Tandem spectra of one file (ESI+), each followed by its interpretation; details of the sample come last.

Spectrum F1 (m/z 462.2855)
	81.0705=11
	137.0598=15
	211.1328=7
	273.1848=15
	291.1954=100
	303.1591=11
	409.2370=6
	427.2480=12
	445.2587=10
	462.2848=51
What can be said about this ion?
Composition C26H40NO6+; not identified further. tR 5.7 min.
Annotated peaks: 81.0705: C6H9+; 137.0598: C8H9O2+; 211.1328: C12H19O3+; 273.1848: C18H25O2+; 291.1954: C18H27O3+; 303.1591: C18H23O4+; 409.2370: C26H33O4+; 427.2480: C26H35O5+; 445.2587: C26H37O6+; 462.2848: C26H40NO6+ precursor

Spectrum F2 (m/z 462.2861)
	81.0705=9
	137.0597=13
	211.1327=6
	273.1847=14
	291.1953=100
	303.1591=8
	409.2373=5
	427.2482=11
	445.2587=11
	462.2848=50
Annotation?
Composition C26H40NO6+; not identified further. tR 5.7 min.
Annotated peaks: 81.0705: C6H9+; 137.0597: C8H9O2+; 211.1327: C12H19O3+; 273.1847: C18H25O2+; 291.1953: C18H27O3+; 303.1591: C18H23O4+; 409.2373: C26H33O4+; 427.2482: C26H35O5+; 445.2587: C26H37O6+; 462.2848: C26H40NO6+ precursor

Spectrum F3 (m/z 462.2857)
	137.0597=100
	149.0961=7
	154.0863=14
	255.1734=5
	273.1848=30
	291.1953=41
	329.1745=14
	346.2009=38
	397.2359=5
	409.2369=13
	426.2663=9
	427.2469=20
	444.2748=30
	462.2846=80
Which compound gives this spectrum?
Best ion formula, uncertain: C26H40NO6+. tR 5.8 min.
Annotated peaks: 137.0597: C8H9O2+; 149.0961: C10H13O+; 154.0863: C8H12NO2+; 255.1734: C18H23O+; 273.1848: C18H25O2+; 291.1953: C18H27O3+; 329.1745: C20H25O4+; 346.2009: C20H28NO4+; 397.2359: C25H33O4+; 409.2369: C26H33O4+; 426.2663: C26H36NO4+; 427.2469: C26H35O5+; 444.2748: C26H38NO5+; 462.2846: C26H40NO6+ precursor

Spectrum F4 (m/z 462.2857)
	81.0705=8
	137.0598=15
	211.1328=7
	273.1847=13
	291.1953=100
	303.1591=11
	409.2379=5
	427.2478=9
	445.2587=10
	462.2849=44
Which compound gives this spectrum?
Composition C26H40NO6+; not identified further. tR 5.8 min.
Annotated peaks: 81.0705: C6H9+; 137.0598: C8H9O2+; 211.1328: C12H19O3+; 273.1847: C18H25O2+; 291.1953: C18H27O3+; 303.1591: C18H23O4+; 409.2379: C26H33O4+; 427.2478: C26H35O5+; 445.2587: C26H37O6+; 462.2849: C26H40NO6+ precursor

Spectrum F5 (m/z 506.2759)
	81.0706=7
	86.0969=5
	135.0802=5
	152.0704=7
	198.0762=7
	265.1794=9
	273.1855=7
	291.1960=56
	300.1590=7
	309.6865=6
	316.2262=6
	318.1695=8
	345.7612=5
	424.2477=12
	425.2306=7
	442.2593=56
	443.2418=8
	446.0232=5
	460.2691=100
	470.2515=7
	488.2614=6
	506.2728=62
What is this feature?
Best ion formula, uncertain: C27H40NO8+. tR 5.8 min.
Annotated peaks: 81.0706: C6H9+; 86.0969: C5H12N+; 135.0802: C9H11O+; 152.0704: C8H10NO2+; 198.0762: C9H12NO4+; 265.1794: C16H25O3+; 273.1855: C18H25O2+; 291.1960: C18H27O3+; 300.1590: C18H22NO3+; 316.2262: C20H30NO2+; 318.1695: C18H24NO4+; 424.2477: C26H34NO4+; 425.2306: C26H33O5+; 442.2593: C26H36NO5+; 443.2418: C26H35O6+; 460.2691: C26H38NO6+; 506.2728: C27H40NO8+ precursor

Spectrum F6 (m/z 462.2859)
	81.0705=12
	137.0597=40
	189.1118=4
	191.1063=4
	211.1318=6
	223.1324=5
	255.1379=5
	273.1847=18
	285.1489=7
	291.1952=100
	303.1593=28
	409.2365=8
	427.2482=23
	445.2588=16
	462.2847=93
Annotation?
Composition C26H40NO6+; not identified further. tR 5.7 min.
Annotated peaks: 81.0705: C6H9+; 137.0597: C8H9O2+; 189.1118: C9H17O4+; 191.1063: C12H15O2+; 223.1324: C13H19O3+; 255.1379: C17H19O2+; 273.1847: C18H25O2+; 285.1489: C18H21O3+; 291.1952: C18H27O3+; 303.1593: C18H23O4+; 409.2365: C26H33O4+; 427.2482: C26H35O5+; 445.2588: C26H37O6+; 462.2847: C26H40NO6+ precursor

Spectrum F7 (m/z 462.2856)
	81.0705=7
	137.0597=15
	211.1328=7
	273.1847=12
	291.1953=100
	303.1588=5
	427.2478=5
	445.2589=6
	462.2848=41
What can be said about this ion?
Composition C26H40NO6+; not identified further. tR 5.8 min.
Annotated peaks: 81.0705: C6H9+; 137.0597: C8H9O2+; 211.1328: C12H19O3+; 273.1847: C18H25O2+; 291.1953: C18H27O3+; 303.1588: C18H23O4+; 427.2478: C26H35O5+; 445.2589: C26H37O6+; 462.2848: C26H40NO6+ precursor

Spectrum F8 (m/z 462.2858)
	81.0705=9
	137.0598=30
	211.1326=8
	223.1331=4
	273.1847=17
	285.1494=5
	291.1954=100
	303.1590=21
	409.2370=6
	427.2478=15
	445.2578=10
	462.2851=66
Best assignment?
Composition C26H40NO6+; not identified further. tR 5.7 min.
Annotated peaks: 81.0705: C6H9+; 137.0598: C8H9O2+; 211.1326: C12H19O3+; 223.1331: C13H19O3+; 273.1847: C18H25O2+; 285.1494: C18H21O3+; 291.1954: C18H27O3+; 303.1590: C18H23O4+; 409.2370: C26H33O4+; 427.2478: C26H35O5+; 445.2578: C26H37O6+; 462.2851: C26H40NO6+ precursor

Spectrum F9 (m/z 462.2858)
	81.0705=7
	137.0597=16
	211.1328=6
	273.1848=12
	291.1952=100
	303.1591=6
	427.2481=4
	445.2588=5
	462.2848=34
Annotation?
Composition C26H40NO6+; not identified further. tR 5.8 min.
Annotated peaks: 81.0705: C6H9+; 137.0597: C8H9O2+; 211.1328: C12H19O3+; 273.1848: C18H25O2+; 291.1952: C18H27O3+; 303.1591: C18H23O4+; 427.2481: C26H35O5+; 445.2588: C26H37O6+; 462.2848: C26H40NO6+ precursor

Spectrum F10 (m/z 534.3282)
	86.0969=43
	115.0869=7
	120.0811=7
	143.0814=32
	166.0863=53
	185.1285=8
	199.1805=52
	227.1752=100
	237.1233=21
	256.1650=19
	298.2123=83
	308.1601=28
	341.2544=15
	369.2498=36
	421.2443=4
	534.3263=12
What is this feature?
Likely formula C27H43N5O6 ([M+H]+, ion C27H44N5O6+). Likely class: Polypeptides. tR 4.6 min.
Annotated peaks: 86.0969: C5H12N+; 115.0869: C5H11N2O+; 120.0811: C8H10N+; 143.0814: C6H11N2O2+; 166.0863: C9H12NO2+; 185.1285: C9H17N2O2+; 199.1805: C11H23N2O+; 227.1752: C12H23N2O2+; 237.1233: C12H17N2O3+; 256.1650: C12H22N3O3+; 298.2123: C15H28N3O3+; 308.1601: C15H22N3O4+; 341.2544: C17H33N4O3+; 369.2498: C18H33N4O4+; 421.2443: C21H33N4O5+; 534.3263: C27H44N5O6+ precursor
Structure candidates for C27H43N5O6 [M+H]+, most likely first: CC(C)CC(N)C(=O)NC(CC(C)C)C(=O)NC(C)C(=O)NC(C)C(=O)NC(Cc1ccccc1)C(=O)O (in silico), p=8%; CCC(C)C(N)C(=O)NC(CC(C)C)C(=O)NC(C)C(=O)NC(C)C(=O)NC(Cc1ccccc1)C(=O)O (in silico), p=3%; not listed, p=89%

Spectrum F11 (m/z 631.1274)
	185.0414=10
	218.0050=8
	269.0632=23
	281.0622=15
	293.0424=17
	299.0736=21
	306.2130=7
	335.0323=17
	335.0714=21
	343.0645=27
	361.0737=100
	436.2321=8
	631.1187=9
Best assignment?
Likely formula C27H28O16 ([M+Na]+, ion C27H28NaO16+). tR 4.5 min.
Annotated peaks: 185.0414: C6H10NaO5+; 269.0632: C10H14NaO7+; 281.0622: C11H14NaO7+; 293.0424: C15H10NaO5+; 299.0736: C11H16NaO8+; 343.0645: C12H16NaO10+; 361.0737: C12H18NaO11+

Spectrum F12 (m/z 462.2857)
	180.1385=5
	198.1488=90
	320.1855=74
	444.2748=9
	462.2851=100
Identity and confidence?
Ion C26H40NO6+; neutral C26H39NO6, RDBE 8; structure open. tR 5.0 min.
Annotated peaks: 180.1385: C11H18NO+; 198.1488: C11H20NO2+; 320.1855: C18H26NO4+; 444.2748: C26H38NO5+; 462.2851: C26H40NO6+ precursor

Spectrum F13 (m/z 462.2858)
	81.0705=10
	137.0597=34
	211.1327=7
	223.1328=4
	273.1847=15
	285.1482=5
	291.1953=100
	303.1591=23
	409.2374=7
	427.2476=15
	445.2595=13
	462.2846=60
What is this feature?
Composition C26H40NO6+; not identified further. tR 5.8 min.
Annotated peaks: 81.0705: C6H9+; 137.0597: C8H9O2+; 211.1327: C12H19O3+; 223.1328: C13H19O3+; 273.1847: C18H25O2+; 285.1482: C18H21O3+; 291.1953: C18H27O3+; 303.1591: C18H23O4+; 409.2374: C26H33O4+; 427.2476: C26H35O5+; 445.2595: C26H37O6+; 462.2846: C26H40NO6+ precursor

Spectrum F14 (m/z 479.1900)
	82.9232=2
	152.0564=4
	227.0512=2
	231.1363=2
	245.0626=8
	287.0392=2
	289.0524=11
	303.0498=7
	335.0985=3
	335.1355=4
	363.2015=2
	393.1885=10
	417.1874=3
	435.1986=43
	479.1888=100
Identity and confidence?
Likely formula C22H32O10 ([M+Na]+, ion C22H32NaO10+). tR 5.2 min.
Annotated peaks: 231.1363: C13H20NaO2+; 245.0626: C8H14NaO7+; 287.0392: C11H11O9+; 289.0524: C9H14NaO9+; 335.0985: C13H19O10+; 335.1355: C14H23O9+; 393.1885: C19H30NaO7+; 417.1874: C21H30NaO7+; 435.1986: C21H32NaO8+; 479.1888: C22H32NaO10+ precursor
Structure candidates for C22H32O10 [M+Na]+, most likely first: CC1=CC(=O)CC(C)(C)C1C=CC(C)OC1OC(COC(=O)CC(=O)O)C(O)C(O)C1O (in silico), p=16%; not listed, p=84%

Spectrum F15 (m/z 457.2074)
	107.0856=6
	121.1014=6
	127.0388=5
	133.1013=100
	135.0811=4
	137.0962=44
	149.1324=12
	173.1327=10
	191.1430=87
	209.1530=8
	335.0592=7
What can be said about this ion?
Likely formula C22H32O10 ([M+H]+, ion C22H33O10+). Likely class: Fatty Acyls. tR 5.0 min.
Annotated peaks: 107.0856: C8H11+; 121.1014: C9H13+; 127.0388: C6H7O3+; 133.1013: C10H13+; 135.0811: C9H11O+; 137.0962: C9H13O+; 149.1324: C11H17+; 173.1327: C13H17+; 191.1430: C13H19O+; 209.1530: C13H21O2+
Structure candidates for C22H32O10 [M+H]+, most likely first: CC1=CC(=O)CC(C)(C)C1C=CC(C)OC1OC(COC(=O)CC(=O)O)C(O)C(O)C1O (in silico), p=19%; not listed, p=81%

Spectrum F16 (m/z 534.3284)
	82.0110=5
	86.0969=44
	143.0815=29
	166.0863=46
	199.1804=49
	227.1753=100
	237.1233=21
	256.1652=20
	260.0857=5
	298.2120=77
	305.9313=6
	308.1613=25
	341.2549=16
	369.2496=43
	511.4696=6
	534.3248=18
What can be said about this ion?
Likely formula C27H43N5O6 ([M+H]+, ion C27H44N5O6+). tR 4.6 min.
Annotated peaks: 86.0969: C5H12N+; 143.0815: C6H11N2O2+; 166.0863: C9H12NO2+; 199.1804: C11H23N2O+; 227.1753: C12H23N2O2+; 237.1233: C12H17N2O3+; 256.1652: C12H22N3O3+; 298.2120: C15H28N3O3+; 308.1613: C15H22N3O4+; 341.2549: C17H33N4O3+; 369.2496: C18H33N4O4+; 534.3248: C27H44N5O6+ precursor
Structure candidates for C27H43N5O6 [M+H]+, most likely first: CC(C)CC(N)C(=O)NC(CC(C)C)C(=O)NC(C)C(=O)NC(C)C(=O)NC(Cc1ccccc1)C(=O)O (in silico), p=8%; CCC(C)C(N)C(=O)NC(CC(C)C)C(=O)NC(C)C(=O)NC(C)C(=O)NC(Cc1ccccc1)C(=O)O (in silico), p=3%; not listed, p=89%

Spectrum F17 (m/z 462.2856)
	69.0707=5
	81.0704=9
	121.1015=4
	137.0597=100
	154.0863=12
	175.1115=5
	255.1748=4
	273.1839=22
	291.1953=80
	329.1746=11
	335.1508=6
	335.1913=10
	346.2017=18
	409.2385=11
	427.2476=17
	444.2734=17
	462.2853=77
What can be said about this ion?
Best ion formula, uncertain: C26H40NO6+. tR 5.8 min.
Annotated peaks: 69.0707: C5H9+; 81.0704: C6H9+; 121.1015: C9H13+; 137.0597: C8H9O2+; 154.0863: C8H12NO2+; 175.1115: C12H15O+; 255.1748: C18H23O+; 273.1839: C18H25O2+; 291.1953: C18H27O3+; 329.1746: C20H25O4+; 335.1508: C18H23O6+; 346.2017: C20H28NO4+; 409.2385: C26H33O4+; 427.2476: C26H35O5+; 444.2734: C26H38NO5+; 462.2853: C26H40NO6+ precursor

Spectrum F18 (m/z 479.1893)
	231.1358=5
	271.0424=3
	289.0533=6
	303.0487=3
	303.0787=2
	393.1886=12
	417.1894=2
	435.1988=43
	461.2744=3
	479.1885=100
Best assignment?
Likely formula C22H32O10 ([M+Na]+, ion C22H32NaO10+). tR 5.0 min.
Annotated peaks: 231.1358: C13H20NaO2+; 271.0424: C9H12NaO8+; 289.0533: C9H14NaO9+; 303.0487: C13H12NaO7+; 393.1886: C19H30NaO7+; 417.1894: C21H30NaO7+; 435.1988: C21H32NaO8+; 479.1885: C22H32NaO10+ precursor
Structure candidates for C22H32O10 [M+Na]+, most likely first: CC1=CC(=O)CC(C)(C)C1C=CC(C)OC1OC(COC(=O)CC(=O)O)C(O)C(O)C1O (in silico), p=16%; not listed, p=84%

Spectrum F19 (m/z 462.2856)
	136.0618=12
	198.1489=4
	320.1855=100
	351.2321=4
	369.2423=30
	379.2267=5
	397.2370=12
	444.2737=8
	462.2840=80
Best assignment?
Level 4: C26H39NO6 | [M+H]+. tR 5.0 min.
Annotated peaks: 198.1489: C11H20NO2+; 320.1855: C18H26NO4+; 351.2321: C24H31O2+; 369.2423: C24H33O3+; 379.2267: C25H31O3+; 397.2370: C25H33O4+; 444.2737: C26H38NO5+; 462.2840: C26H40NO6+ precursor

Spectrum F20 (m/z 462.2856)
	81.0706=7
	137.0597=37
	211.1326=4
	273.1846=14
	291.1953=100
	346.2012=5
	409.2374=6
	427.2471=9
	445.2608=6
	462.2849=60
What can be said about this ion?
Composition C26H40NO6+; not identified further. tR 5.8 min.
Annotated peaks: 81.0706: C6H9+; 137.0597: C8H9O2+; 211.1326: C12H19O3+; 273.1846: C18H25O2+; 291.1953: C18H27O3+; 346.2012: C20H28NO4+; 409.2374: C26H33O4+; 427.2471: C26H35O5+; 445.2608: C26H37O6+; 462.2849: C26H40NO6+ precursor

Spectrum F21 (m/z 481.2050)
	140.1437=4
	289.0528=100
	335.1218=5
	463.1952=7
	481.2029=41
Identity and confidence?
Likely formula C22H34O10 ([M+Na]+, ion C22H34NaO10+). tR 4.8 min.
Annotated peaks: 289.0528: C9H14NaO9+; 463.1952: C22H32NaO9+; 481.2029: C22H34NaO10+ precursor

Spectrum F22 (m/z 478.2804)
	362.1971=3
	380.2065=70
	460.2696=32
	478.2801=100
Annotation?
Best ion formula, uncertain: C26H40NO7+. tR 4.9 min.
Annotated peaks: 362.1971: C20H28NO5+; 380.2065: C20H30NO6+; 460.2696: C26H38NO6+; 478.2801: C26H40NO7+ precursor

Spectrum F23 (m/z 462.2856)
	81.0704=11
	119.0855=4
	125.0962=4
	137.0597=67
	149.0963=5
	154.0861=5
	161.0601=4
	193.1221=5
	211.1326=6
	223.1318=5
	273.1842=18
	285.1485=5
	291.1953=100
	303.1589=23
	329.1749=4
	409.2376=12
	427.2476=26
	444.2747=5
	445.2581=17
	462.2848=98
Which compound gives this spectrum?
Composition C26H40NO6+; not identified further. tR 5.7 min.
Annotated peaks: 81.0704: C6H9+; 119.0855: C9H11+; 125.0962: C8H13O+; 137.0597: C8H9O2+; 149.0963: C10H13O+; 154.0861: C8H12NO2+; 161.0601: C10H9O2+; 193.1221: C12H17O2+; 211.1326: C12H19O3+; 273.1842: C18H25O2+; 285.1485: C18H21O3+; 291.1953: C18H27O3+; 303.1589: C18H23O4+; 329.1749: C20H25O4+; 409.2376: C26H33O4+; 427.2476: C26H35O5+; 444.2747: C26H38NO5+; 445.2581: C26H37O6+; 462.2848: C26H40NO6+ precursor

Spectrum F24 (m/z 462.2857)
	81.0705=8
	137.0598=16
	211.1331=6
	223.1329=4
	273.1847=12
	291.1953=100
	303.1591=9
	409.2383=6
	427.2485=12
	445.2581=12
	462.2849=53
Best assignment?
Composition C26H40NO6+; not identified further. tR 5.7 min.
Annotated peaks: 81.0705: C6H9+; 137.0598: C8H9O2+; 211.1331: C12H19O3+; 223.1329: C13H19O3+; 273.1847: C18H25O2+; 291.1953: C18H27O3+; 303.1591: C18H23O4+; 409.2383: C26H33O4+; 427.2485: C26H35O5+; 445.2581: C26H37O6+; 462.2849: C26H40NO6+ precursor

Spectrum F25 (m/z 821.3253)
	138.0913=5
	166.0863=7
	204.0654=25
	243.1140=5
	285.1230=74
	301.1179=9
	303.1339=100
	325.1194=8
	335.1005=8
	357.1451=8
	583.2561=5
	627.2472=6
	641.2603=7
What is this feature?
Likely formula C41H48N4O14 ([M+H]+, ion C41H49N4O14+). Likely class: Tetrapyrroles and derivatives. tR 5.1 min.
Annotated peaks: 138.0913: C8H12NO+; 166.0863: C9H12NO2+; 204.0654: C11H10NO3+; 243.1140: C14H15N2O2+; 285.1230: C16H17N2O3+; 301.1179: C16H17N2O4+; 303.1339: C16H19N2O4+; 325.1194: C18H17N2O4+; 357.1451: C19H21N2O5+
Structure candidates, most likely first: COC(=O)C1C(=O)c2c([nH]c(Cc3[nH]c(C=O)c(C)c3CCOC3OC(CO)C(O)C(O)C3O)c2C)C1c1[nH]c(C=C2NC(=O)C(C3CO3)=C2C)c(C)c1CCC(=O)O as [M+H]+ (in silico), p=10%; Ep-PxB-2, COC(=O)C1C(=O)c2c([nH]c(Cc3[nH]c(C=O)c(C)c3CCOC3OC(CO)C(O)C(O)C3O)c2C)C1c1[nH]c(C=C2NC(=O)C(C(O)CO)=C2C)c(C)c1CCC(=O)O as [M+H-H2O]+, p=4%; COC(=O)C1C(=O)c2c([nH]c(Cc3[nH]c(C=O)c(C)c3CCOC3OC(CO)C=C(O)C3O)c2C)C1c1[nH]c(C=C2NC(=O)C(C(O)CO)=C2C)c(C)c1CCC(=O)O as [M+H]+ (in silico), p=3%; not listed, p=83%

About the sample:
Sample origin: Silybum marianum
Instrument: Orbitrap Fusion
Study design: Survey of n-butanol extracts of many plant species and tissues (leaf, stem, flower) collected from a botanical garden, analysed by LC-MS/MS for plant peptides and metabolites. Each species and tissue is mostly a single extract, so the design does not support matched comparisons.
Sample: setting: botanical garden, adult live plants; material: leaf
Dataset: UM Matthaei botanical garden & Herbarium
Tags: Plant peptides
